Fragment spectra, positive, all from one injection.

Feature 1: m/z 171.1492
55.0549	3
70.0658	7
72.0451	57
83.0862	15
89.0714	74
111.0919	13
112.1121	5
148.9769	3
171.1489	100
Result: C9H19N2O+; most likely C9H18N2O as [M+H]+. No structure assigned. Confidence 0.92. tR 7.4 min.
Peak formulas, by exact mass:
- 70.0658 C4H8N+ (C5H11NO lost)
- 72.0451 C3H6NO+ (C6H13N lost)
- 83.0862 C6H11+ (C3H8N2O lost)
- 89.0714 C3H9N2O+ (C6H10 lost)
- 111.0919 C6H11N2+ (C3H8O lost)
- 112.1121 C7H14N+ (C2H5NO lost)
- 171.1489 precursor
Structure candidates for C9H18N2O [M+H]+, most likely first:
- 28% 3-Cyclohexyl-1,1-dimethylurea, CN(C)C(=O)NC1CCCCC1
- 72% not listed

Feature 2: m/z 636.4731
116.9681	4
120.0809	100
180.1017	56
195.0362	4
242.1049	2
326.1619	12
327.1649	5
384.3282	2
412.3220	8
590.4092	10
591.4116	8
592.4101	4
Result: Unknown. tR 7.4 min.

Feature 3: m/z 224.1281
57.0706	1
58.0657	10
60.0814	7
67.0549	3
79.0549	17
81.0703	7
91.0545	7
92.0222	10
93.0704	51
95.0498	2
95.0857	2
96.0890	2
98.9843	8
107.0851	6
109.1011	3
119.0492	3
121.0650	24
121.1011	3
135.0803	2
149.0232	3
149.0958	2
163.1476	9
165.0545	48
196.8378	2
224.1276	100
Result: Ion formula C12H18NO3+; adduct and structure open. Confidence 1.00. tR 7.2 min.
Peak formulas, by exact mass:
- 58.0657 C3H8N+ (C9H10O3 lost)
- 60.0814 C3H10N+ (C9H8O3 lost)
- 67.0549 C5H7+ (C7H11NO3 lost)
- 79.0549 C6H7+ (C6H11NO3 lost)
- 81.0703 C6H9+ (C6H9NO3 lost)
- 91.0545 C7H7+ (C5H11NO3 lost)
- 93.0704 C7H9+ (C5H9NO3 lost)
- 95.0857 C7H11+ (C5H7NO3 lost)
- 107.0851 C8H11+ (C4H7NO3 lost)
- 109.1011 C8H13+ (C4H5NO3 lost)
- 119.0492 C8H7O+ (C4H11NO2 lost)
- 121.0650 C8H9O+ (C4H9NO2 lost)
- 121.1011 C9H13+ (C3H5NO3 lost)
- 135.0803 C9H11O+ (C3H7NO2 lost)
- 149.0958 C10H13O+ (C2H5NO2 lost)
- 165.0545 C9H9O3+ (C3H9N lost)
- 224.1276 precursor
Structure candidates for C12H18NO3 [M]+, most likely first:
- 10% tyrosine betaine, C[N+](C)(C)C(Cc1ccc(O)cc1)C(=O)O
- 5% C[N+](C)(C)CC(OC(=O)O)c1ccccc1 (in silico)
- 85% not listed

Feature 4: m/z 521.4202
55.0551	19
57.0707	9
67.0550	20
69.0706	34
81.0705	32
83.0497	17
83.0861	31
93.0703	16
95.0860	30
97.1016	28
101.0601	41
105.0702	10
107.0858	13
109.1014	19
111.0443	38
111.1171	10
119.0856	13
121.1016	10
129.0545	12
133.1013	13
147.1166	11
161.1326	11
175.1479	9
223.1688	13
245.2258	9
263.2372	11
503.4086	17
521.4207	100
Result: Precursor ion composition C32H57O5+; no structure assigned. tR 6.9 min.
Peak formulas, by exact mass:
- 55.0551 C4H7+
- 57.0707 C4H9+
- 67.0550 C5H7+
- 69.0706 C5H9+
- 81.0705 C6H9+
- 83.0497 C5H7O+
- 83.0861 C6H11+
- 93.0703 C7H9+
- 95.0860 C7H11+
- 97.1016 C7H13+
- 101.0601 C5H9O2+
- 105.0702 C8H9+
- 107.0858 C8H11+
- 109.1014 C8H13+
- 111.0443 C6H7O2+
- 111.1171 C8H15+
- 119.0856 C9H11+
- 121.1016 C9H13+
- 129.0545 C6H9O3+
- 133.1013 C10H13+
- 147.1166 C11H15+
- 161.1326 C12H17+
- 175.1479 C13H19+
- 263.2372 C18H31O+
- 521.4207 precursor

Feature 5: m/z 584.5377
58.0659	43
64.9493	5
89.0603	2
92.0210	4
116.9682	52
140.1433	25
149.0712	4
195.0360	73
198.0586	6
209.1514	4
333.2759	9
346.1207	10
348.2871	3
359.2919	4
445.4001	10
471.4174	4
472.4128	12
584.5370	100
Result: No confident match or formula. tR 7.3 min.

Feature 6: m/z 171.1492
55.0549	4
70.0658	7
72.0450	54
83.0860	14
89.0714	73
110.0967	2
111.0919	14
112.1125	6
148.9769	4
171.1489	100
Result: C9H19N2O+; most likely C9H18N2O as [M+H]+. No structure assigned. Confidence 0.92. tR 7.3 min.
Peak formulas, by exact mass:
- 55.0549 C4H7+ (C5H12N2O lost)
- 70.0658 C4H8N+ (C5H11NO lost)
- 72.0450 C3H6NO+ (C6H13N lost)
- 83.0860 C6H11+ (C3H8N2O lost)
- 89.0714 C3H9N2O+ (C6H10 lost)
- 111.0919 C6H11N2+ (C3H8O lost)
- 112.1125 C7H14N+ (C2H5NO lost)
- 171.1489 precursor
Structure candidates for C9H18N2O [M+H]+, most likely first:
- 28% 3-Cyclohexyl-1,1-dimethylurea, CN(C)C(=O)NC1CCCCC1
- 72% not listed

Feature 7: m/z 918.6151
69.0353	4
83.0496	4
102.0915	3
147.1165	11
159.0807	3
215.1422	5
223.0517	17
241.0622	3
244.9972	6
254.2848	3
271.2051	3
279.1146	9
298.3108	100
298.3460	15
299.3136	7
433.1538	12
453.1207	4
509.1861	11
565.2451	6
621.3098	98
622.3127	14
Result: No confident match or formula. tR 7.0 min.

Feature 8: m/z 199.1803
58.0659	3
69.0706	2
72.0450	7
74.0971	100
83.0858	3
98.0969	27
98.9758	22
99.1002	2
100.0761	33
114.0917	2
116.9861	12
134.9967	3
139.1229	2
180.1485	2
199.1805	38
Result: C11H23N2O+; most likely C11H22N2O as [M+H]+. No structure assigned. Confidence 0.97. tR 7.2 min.
Peak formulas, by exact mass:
- 72.0450 C3H6NO+ (C8H17N lost)
- 74.0971 C4H12N+ (C7H11NO lost)
- 98.0969 C6H12N+ (C5H11NO lost)
- 100.0761 C5H10NO+ (C6H13N lost)
- 199.1805 precursor
Structure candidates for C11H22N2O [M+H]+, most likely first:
- 14% 3-cyclohexyl-1,1-diethylurea, CCN(CC)C(=O)NC1CCCCC1
- 86% not listed

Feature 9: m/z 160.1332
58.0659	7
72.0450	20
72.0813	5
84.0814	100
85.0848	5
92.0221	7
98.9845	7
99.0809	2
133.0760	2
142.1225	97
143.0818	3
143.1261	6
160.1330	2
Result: Ion formula C8H18NO2+; adduct and structure open. Confidence 1.00. tR 7.3 min.
Peak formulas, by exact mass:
- 58.0659 C3H8N+ (C5H10O2 lost)
- 72.0450 C3H6NO+ (C5H12O lost)
- 72.0813 C4H10N+ (C4H8O2 lost)
- 84.0814 C5H10N+ (C3H8O2 lost)
- 142.1225 C8H16NO+ (H2O lost)
- 160.1330 precursor

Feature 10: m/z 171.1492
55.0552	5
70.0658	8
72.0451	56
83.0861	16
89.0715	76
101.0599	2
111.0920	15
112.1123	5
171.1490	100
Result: C9H19N2O+; most likely C9H18N2O as [M+H]+. No structure assigned. Confidence 0.92. tR 7.1 min.
Peak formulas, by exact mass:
- 55.0552 C4H7+ (C5H12N2O lost)
- 70.0658 C4H8N+ (C5H11NO lost)
- 72.0451 C3H6NO+ (C6H13N lost)
- 83.0861 C6H11+ (C3H8N2O lost)
- 89.0715 C3H9N2O+ (C6H10 lost)
- 111.0920 C6H11N2+ (C3H8O lost)
- 112.1123 C7H14N+ (C2H5NO lost)
- 171.1490 precursor
Structure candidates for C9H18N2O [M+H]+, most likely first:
- 28% 3-Cyclohexyl-1,1-dimethylurea, CN(C)C(=O)NC1CCCCC1
- 72% not listed

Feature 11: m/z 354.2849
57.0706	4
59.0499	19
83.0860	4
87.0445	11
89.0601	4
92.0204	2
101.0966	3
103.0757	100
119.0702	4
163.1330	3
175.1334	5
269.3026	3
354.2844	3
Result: C17H40NO6+; most likely C17H36O6 as [M+NH4]+. No structure assigned. Likely class: Organooxygen compounds. Confidence 0.95. tR 7.3 min.
Peak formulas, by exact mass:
- 57.0706 C4H9+
- 59.0499 C3H7O+
- 87.0445 C4H7O2+
- 103.0757 C5H11O2+
- 175.1334 C9H19O3+ (C8H21NO3 lost)
- 354.2844 precursor
Structure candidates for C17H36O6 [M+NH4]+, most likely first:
- 42% CCCCOCCOCCOCOCCOCCOCCCC
- 58% not listed

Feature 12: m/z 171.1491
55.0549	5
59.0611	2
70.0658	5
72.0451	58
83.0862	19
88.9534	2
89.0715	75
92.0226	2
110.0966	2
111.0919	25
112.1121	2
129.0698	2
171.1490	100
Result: C9H19N2O+; most likely C9H18N2O as [M+H]+. No structure assigned. Confidence 0.92. tR 7.0 min.
Peak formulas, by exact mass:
- 55.0549 C4H7+ (C5H12N2O lost)
- 70.0658 C4H8N+ (C5H11NO lost)
- 72.0451 C3H6NO+ (C6H13N lost)
- 83.0862 C6H11+ (C3H8N2O lost)
- 89.0715 C3H9N2O+ (C6H10 lost)
- 111.0919 C6H11N2+ (C3H8O lost)
- 171.1490 precursor
Structure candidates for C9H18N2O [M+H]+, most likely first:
- 28% 3-Cyclohexyl-1,1-dimethylurea, CN(C)C(=O)NC1CCCCC1
- 72% not listed

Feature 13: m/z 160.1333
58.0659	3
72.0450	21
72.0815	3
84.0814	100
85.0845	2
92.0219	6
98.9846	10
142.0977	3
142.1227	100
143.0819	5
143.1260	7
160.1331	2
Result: Ion formula C8H18NO2+; adduct and structure open. Confidence 1.00. tR 7.2 min.
Peak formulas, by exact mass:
- 72.0450 C3H6NO+ (C5H12O lost)
- 84.0814 C5H10N+ (C3H8O2 lost)
- 142.1227 C8H16NO+ (H2O lost)
- 160.1331 precursor

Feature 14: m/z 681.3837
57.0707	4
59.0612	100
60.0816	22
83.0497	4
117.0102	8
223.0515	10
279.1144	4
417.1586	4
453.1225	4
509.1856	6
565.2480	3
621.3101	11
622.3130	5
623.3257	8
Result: No annotation. tR 7.1 min.

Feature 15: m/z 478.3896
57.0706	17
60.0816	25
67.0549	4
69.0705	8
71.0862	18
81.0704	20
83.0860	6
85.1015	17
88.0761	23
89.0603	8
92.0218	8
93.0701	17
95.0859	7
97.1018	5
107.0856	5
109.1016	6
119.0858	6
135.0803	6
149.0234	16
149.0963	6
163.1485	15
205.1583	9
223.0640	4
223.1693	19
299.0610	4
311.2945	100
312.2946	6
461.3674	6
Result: Ion formula C29H52NO4+; adduct and structure open. Confidence 0.92. tR 7.3 min.
Peak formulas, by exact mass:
- 57.0706 C4H9+
- 67.0549 C5H7+
- 69.0705 C5H9+
- 71.0862 C5H11+
- 81.0704 C6H9+
- 83.0860 C6H11+
- 85.1015 C6H13+
- 93.0701 C7H9+
- 95.0859 C7H11+
- 97.1018 C7H13+
- 107.0856 C8H11+
- 109.1016 C8H13+
- 119.0858 C9H11+
- 135.0803 C9H11O+
- 149.0234 C8H5O3+
- 149.0963 C10H13O+
- 163.1485 C12H19+
- 223.1693 C14H23O2+
- 311.2945 C20H39O2+ (C9H13NO2 lost)

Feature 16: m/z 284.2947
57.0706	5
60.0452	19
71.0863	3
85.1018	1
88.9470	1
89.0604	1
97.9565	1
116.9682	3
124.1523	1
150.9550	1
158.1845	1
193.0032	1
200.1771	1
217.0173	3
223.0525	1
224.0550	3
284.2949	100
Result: C18H38NO+; most likely C18H37NO as [M+H]+. No structure assigned. Confidence 0.98. tR 6.9 min.
Peak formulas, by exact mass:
- 57.0706 C4H9+
- 60.0452 C2H6NO+
- 71.0863 C5H11+
- 85.1018 C6H13+ (C12H25NO lost)
- 284.2949 precursor
Structure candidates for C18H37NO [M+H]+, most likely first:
- 24% N-hexadecylacetamide, CCCCCCCCCCCCCCCCNC(C)=O
- 76% not listed

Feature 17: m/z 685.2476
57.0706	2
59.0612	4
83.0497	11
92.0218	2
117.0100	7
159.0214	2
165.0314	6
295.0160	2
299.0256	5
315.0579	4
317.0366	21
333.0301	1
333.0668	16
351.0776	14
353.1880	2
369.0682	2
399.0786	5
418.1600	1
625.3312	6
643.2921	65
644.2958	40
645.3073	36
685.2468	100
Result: No confident match or formula. tR 7.1 min.

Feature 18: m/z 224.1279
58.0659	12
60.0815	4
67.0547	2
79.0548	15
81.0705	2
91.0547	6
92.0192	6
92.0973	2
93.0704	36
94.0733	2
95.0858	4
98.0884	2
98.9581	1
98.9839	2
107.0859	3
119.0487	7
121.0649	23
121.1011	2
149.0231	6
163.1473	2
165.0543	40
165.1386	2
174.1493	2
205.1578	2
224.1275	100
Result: Ion formula C12H18NO3+; adduct and structure open. Confidence 1.00. tR 7.4 min.
Peak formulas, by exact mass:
- 58.0659 C3H8N+ (C9H10O3 lost)
- 60.0815 C3H10N+ (C9H8O3 lost)
- 67.0547 C5H7+ (C7H11NO3 lost)
- 79.0548 C6H7+ (C6H11NO3 lost)
- 81.0705 C6H9+ (C6H9NO3 lost)
- 91.0547 C7H7+ (C5H11NO3 lost)
- 93.0704 C7H9+ (C5H9NO3 lost)
- 95.0858 C7H11+ (C5H7NO3 lost)
- 107.0859 C8H11+ (C4H7NO3 lost)
- 119.0487 C8H7O+ (C4H11NO2 lost)
- 121.0649 C8H9O+ (C4H9NO2 lost)
- 121.1011 C9H13+ (C3H5NO3 lost)
- 165.0543 C9H9O3+ (C3H9N lost)
- 224.1275 precursor
Structure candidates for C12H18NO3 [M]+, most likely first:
- 10% tyrosine betaine, C[N+](C)(C)C(Cc1ccc(O)cc1)C(=O)O
- 5% C[N+](C)(C)CC(OC(=O)O)c1ccccc1 (in silico)
- 85% not listed

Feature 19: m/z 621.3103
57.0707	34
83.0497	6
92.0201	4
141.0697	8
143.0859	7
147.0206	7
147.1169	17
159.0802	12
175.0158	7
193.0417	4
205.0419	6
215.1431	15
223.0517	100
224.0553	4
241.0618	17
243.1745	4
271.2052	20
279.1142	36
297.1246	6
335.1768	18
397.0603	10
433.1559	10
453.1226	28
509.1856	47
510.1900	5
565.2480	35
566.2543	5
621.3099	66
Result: C33H51O7P2+; most likely C33H50O7P2 as [M+H]+. No structure assigned. Confidence 0.98. tR 7.1 min.
Peak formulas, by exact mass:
- 57.0707 C4H9+
- 83.0497 C5H7O+
- 141.0697 C11H9+
- 143.0859 C11H11+
- 147.0206 C5H8O3P+
- 147.1169 C11H15+
- 159.0802 C11H11O+
- 175.0158 C6H8O4P+
- 215.1431 C15H19O+
- 223.0517 C11H12O3P+
- 243.1745 C17H23O+
- 335.1768 C12H33O6P2+
- 397.0603 C17H19O7P2+
- 433.1559 C19H31O7P2+ (C14H20 lost)
- 509.1856 C25H35O7P2+ (C8H16 lost)
- 565.2480 C29H43O7P2+ (C4H8 lost)
- 621.3099 precursor
Structure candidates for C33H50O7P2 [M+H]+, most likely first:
- 30% CC(C)(C)c1ccc(OP2OCC3(CO2)COP(=O)(Oc2ccc(C(C)(C)C)cc2C(C)(C)C)OC3)c(C(C)(C)C)c1
- 3% CC(C)(C)c1ccc(OP2(=O)OCC3(CO2)COP(=O)(c2ccc(C(C)(C)C)cc2C(C)(C)C)OC3)c(C(C)(C)C)c1 (in silico)
- 67% not listed

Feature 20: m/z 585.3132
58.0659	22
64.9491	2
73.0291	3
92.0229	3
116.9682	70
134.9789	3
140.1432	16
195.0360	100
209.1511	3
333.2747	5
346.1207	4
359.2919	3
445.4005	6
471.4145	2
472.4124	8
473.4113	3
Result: No annotation. tR 7.3 min.

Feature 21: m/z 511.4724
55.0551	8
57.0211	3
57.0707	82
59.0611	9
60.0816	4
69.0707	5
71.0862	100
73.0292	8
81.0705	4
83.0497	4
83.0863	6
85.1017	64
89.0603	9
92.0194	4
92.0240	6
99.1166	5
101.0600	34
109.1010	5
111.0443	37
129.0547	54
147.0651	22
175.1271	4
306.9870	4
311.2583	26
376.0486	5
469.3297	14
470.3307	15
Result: Ion formula C32H63O4+; adduct and structure open. Confidence 0.99. tR 7.3 min.
Peak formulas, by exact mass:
- 55.0551 C4H7+
- 57.0707 C4H9+
- 69.0707 C5H9+
- 71.0862 C5H11+
- 73.0292 C3H5O2+
- 81.0705 C6H9+
- 83.0863 C6H11+
- 85.1017 C6H13+
- 99.1166 C7H15+
- 101.0600 C5H9O2+
- 109.1010 C8H13+
- 111.0443 C6H7O2+
- 129.0547 C6H9O3+
- 147.0651 C6H11O4+
- 311.2583 C19H35O3+

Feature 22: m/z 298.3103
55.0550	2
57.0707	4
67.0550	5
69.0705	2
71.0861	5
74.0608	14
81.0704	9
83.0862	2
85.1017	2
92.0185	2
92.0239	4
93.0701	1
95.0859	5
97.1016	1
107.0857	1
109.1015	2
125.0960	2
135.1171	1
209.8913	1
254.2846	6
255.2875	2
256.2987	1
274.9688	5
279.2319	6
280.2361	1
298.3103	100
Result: Ion formula C19H40NO+; adduct and structure open. Confidence 0.99. tR 7.4 min.
Peak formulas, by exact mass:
- 55.0550 C4H7+
- 57.0707 C4H9+
- 67.0550 C5H7+
- 69.0705 C5H9+
- 71.0861 C5H11+
- 74.0608 C3H8NO+
- 81.0704 C6H9+
- 83.0862 C6H11+
- 85.1017 C6H13+
- 93.0701 C7H9+
- 95.0859 C7H11+
- 97.1016 C7H13+
- 107.0857 C8H11+ (C11H29NO lost)
- 109.1015 C8H13+ (C11H27NO lost)
- 125.0960 C8H13O+ (C11H27N lost)
- 135.1171 C10H15+ (C9H25NO lost)
- 254.2846 C17H36N+ (C2H4O lost)
- 298.3103 precursor

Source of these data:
Sample origin: Homo sapiens
Acquired on: Q-Exactive MS
Study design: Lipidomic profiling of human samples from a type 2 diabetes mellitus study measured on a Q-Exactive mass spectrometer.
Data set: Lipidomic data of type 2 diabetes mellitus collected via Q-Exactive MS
